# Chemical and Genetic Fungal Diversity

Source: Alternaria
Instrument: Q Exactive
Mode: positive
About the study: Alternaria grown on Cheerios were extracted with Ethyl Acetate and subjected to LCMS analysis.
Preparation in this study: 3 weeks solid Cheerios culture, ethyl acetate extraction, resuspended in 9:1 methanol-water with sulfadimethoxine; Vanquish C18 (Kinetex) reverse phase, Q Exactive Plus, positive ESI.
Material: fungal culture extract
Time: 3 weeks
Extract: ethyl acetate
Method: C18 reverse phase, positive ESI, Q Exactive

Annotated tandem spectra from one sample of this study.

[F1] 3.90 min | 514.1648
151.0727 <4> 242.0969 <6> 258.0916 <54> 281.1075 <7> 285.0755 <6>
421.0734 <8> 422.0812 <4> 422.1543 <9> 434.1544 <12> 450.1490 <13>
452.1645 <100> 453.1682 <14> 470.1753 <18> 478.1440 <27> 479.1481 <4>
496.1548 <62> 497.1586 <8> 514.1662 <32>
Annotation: Ion C23H22F2N7O5+; neutral C23H21F2N7O5, RDBE 16; structure open.
Peak formulas, by exact mass: 281.1075 C20H13N2+ | 421.0734 C21H11F2N4O4+ | 422.1543 C21H18F2N7O+ | 434.1544 C22H18F2N7O+ | 450.1490 C22H18F2N7O2+ | 452.1645 C22H20F2N7O2+ | 470.1753 C22H22F2N7O3+ | 478.1440 C23H18F2N7O3+ | 496.1548 C23H20F2N7O4+ | 514.1662 C23H22F2N7O5+ precursor

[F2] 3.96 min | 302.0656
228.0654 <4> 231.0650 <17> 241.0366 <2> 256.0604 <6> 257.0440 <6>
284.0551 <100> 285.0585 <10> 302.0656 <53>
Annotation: C15H12NO6+; most likely C15H11NO6 as [M+H]+. No structure assigned. Confidence 0.98.
Peak formulas, by exact mass: 228.0654 C13H10NO3+ | 231.0650 C13H11O4+ | 256.0604 C14H10NO4+ | 257.0440 C14H9O5+ | 284.0551 C15H10NO5+ | 302.0656 C15H12NO6+ precursor

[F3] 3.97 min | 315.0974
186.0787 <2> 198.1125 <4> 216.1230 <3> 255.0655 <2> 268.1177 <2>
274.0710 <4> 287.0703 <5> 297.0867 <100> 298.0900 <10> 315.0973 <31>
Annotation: Ion formula probably C16H15N2O5+. Confidence 0.66.
Peak formulas, by exact mass: 297.0867 C16H13N2O4+ | 315.0973 C16H15N2O5+ precursor

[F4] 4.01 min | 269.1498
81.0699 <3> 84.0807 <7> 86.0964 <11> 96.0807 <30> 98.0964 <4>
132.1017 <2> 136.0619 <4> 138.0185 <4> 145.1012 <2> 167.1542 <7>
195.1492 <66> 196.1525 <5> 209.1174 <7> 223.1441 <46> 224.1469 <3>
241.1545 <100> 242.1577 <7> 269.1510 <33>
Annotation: C13H21N2O4+; most likely C13H20N2O4 as [M+H]+. No structure assigned. Confidence 0.95.
Peak formulas, by exact mass: 84.0807 C5H10N+ | 86.0964 C5H12N+ | 96.0807 C6H10N+ | 138.0185 C6H4NO3+ | 167.1542 C10H19N2+ | 195.1492 C11H19N2O+ | 209.1174 C12H17O3+ | 223.1441 C12H19N2O2+ | 241.1545 C12H21N2O3+ | 269.1510 C13H21N2O4+ precursor
Structure candidates for C13H20N2O4 [M+H]+, most likely first: Gramipiperazine B, CCC(C)C1NC(=O)C2CCCC(C(=O)O)N2C1=O, p=0.25 | CC(C)CC1NC(=O)C2CCCC(C(=O)O)N2C1=O (in silico), p=0.03 | not listed, p=0.72

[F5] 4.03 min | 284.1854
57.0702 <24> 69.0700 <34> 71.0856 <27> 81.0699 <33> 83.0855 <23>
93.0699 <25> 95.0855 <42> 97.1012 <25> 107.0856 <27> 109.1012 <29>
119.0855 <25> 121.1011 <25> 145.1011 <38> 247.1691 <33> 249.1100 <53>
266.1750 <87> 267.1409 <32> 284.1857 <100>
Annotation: The ion is C15H26NO4+. Confidence 0.95.
Peak formulas, by exact mass: 57.0702 C4H9+ | 69.0700 C5H9+ | 71.0856 C5H11+ | 81.0699 C6H9+ | 83.0855 C6H11+ | 93.0699 C7H9+ | 95.0855 C7H11+ | 97.1012 C7H13+ | 107.0856 C8H11+ | 109.1012 C8H13+ | 119.0855 C9H11+ | 145.1011 C11H13+ | 266.1750 C15H24NO3+ | 284.1857 C15H26NO4+ precursor

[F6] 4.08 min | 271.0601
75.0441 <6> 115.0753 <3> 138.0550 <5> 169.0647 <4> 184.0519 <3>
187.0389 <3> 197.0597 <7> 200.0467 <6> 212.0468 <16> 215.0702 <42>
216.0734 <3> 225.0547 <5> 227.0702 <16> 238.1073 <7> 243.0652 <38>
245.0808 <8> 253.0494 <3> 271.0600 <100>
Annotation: The ion is C15H11O5+. Confidence 1.00.
Peak formulas, by exact mass: 169.0647 C12H9O+ | 187.0389 C11H7O3+ | 197.0597 C13H9O2+ | 200.0467 C12H8O3+• | 212.0468 C13H8O3+• | 215.0702 C13H11O3+ | 225.0547 C14H9O3+ | 227.0702 C14H11O3+ | 243.0652 C14H11O4+ | 253.0494 C15H9O4+ | 271.0600 C15H11O5+ precursor

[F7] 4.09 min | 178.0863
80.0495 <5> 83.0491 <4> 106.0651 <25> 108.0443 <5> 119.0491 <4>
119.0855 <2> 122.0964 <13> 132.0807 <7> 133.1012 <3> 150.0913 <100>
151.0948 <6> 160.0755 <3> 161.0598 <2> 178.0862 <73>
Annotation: Level 3: related to the [M+H]+ ion of 6-Amino-2H-chromen-2-one, Nc1ccc2oc(=O)ccc2c1, with +CH4 (+16.0313 Da). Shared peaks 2, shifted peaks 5. Formula C10H11NO2, [M+H]+. The formula is firmer than the structure.
Peak formulas, by exact mass: 106.0651 C7H8N+ | 122.0964 C8H12N+ | 132.0807 C9H10N+ | 150.0913 C9H12NO+ | 160.0755 C10H10NO+ | 178.0862 C10H12NO2+ precursor

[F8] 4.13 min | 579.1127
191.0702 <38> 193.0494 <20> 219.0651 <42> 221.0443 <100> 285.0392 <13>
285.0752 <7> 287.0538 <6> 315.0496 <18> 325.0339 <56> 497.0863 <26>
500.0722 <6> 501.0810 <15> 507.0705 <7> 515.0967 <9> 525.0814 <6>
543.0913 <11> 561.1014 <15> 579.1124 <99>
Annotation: The ion is C29H23O13+. Confidence 0.97.
Peak formulas, by exact mass: 191.0702 C11H11O3+ | 193.0494 C10H9O4+ | 219.0651 C12H11O4+ | 221.0443 C11H9O5+ | 285.0392 C15H9O6+ | 285.0752 C16H13O5+ | 315.0496 C16H11O7+ | 325.0339 C17H9O7+ | 497.0863 C28H17O9+ | 501.0810 C27H17O10+ | 507.0705 C29H15O9+ | 515.0967 C28H19O10+ | 525.0814 C29H17O10+ | 543.0913 C29H19O11+ | 561.1014 C29H21O12+ | 579.1124 C29H23O13+ precursor
